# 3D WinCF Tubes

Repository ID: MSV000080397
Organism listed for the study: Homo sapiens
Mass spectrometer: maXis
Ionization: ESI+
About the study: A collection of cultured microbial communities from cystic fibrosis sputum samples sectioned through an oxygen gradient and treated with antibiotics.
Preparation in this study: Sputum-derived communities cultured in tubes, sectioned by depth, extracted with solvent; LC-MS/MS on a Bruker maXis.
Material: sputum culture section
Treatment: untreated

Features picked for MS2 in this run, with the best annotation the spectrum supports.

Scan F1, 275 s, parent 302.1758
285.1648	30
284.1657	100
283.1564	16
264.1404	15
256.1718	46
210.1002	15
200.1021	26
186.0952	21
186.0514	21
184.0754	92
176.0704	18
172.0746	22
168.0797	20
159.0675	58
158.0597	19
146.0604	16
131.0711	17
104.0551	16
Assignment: Best formula C18H23NO3 as [M+H]+; not identified further.
Fragment ions: 284.1657 C18H22NO2+ (H2O lost); 184.0754 C12H10NO+; 176.0704 C10H10NO2+; 172.0746 C11H10NO+; 168.0797 C12H10N+; 158.0597 C10H8NO+; 146.0604 C9H8NO+; 131.0711 C6H11O3+

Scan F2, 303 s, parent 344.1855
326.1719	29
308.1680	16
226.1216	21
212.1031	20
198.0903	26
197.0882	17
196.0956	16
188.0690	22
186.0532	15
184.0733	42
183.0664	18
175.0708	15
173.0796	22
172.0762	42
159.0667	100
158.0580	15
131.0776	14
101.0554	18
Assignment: The ion is best explained as C20H26NO4+.
Fragment ions: 326.1719 C20H24NO3+ (H2O lost); 226.1216 C15H16NO+; 198.0903 C13H12NO+; 196.0956 C10H14NO3+; 188.0690 C11H10NO2+; 186.0532 C11H8NO2+; 173.0796 C8H13O4+; 172.0762 C11H10NO+

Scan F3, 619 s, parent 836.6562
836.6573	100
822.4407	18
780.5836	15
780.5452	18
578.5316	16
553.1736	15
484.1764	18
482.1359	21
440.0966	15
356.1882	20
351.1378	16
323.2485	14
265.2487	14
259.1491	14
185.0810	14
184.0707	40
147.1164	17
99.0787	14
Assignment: Precursor ion composition C49H91NO7P+; no structure assigned.
Fragment ions: 836.6573 C49H91NO7P+ precursor; 780.5836 C45H83NO7P+ (C4H8 lost); 578.5316 C40H68NO+; 259.1491 C20H19+; 185.0810 C9H13O4+; 147.1164 C11H15+; 99.0787 C6H11O+

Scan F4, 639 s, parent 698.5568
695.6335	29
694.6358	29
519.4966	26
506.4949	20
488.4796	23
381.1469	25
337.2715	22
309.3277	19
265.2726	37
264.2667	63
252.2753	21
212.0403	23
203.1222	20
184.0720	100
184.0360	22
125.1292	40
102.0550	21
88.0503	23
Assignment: Lipid: HexCer 18:1;O2/16:1 (C40H75NO8, [M+H]+).
Fragment ions: 506.4949 C33H64NO2+; 488.4796 C33H62NO+; 337.2715 C21H37O3+; 264.2667 C18H34N+; 212.0403 C5H10NO8+; 102.0550 C4H8NO2+

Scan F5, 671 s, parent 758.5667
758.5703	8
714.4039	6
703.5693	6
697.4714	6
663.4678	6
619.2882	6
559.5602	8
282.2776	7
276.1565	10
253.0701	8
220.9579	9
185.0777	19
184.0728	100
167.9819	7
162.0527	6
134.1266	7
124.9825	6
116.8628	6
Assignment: [M+H]+ of PC 34:2, C42H80NO8P. Confidence 0.93.
Fragment ions: 758.5703 C42H81NO8P+ precursor; 663.4678 C39H68O6P+ (C3H13NO2 lost); 282.2776 C18H36NO+; 184.0728 C5H15NO4P+

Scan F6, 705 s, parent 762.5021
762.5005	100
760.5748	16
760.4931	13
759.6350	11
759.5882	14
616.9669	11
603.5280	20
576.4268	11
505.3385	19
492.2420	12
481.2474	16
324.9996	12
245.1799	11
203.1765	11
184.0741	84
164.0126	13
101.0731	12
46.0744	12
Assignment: The ion is best explained as C43H73NO8P+.
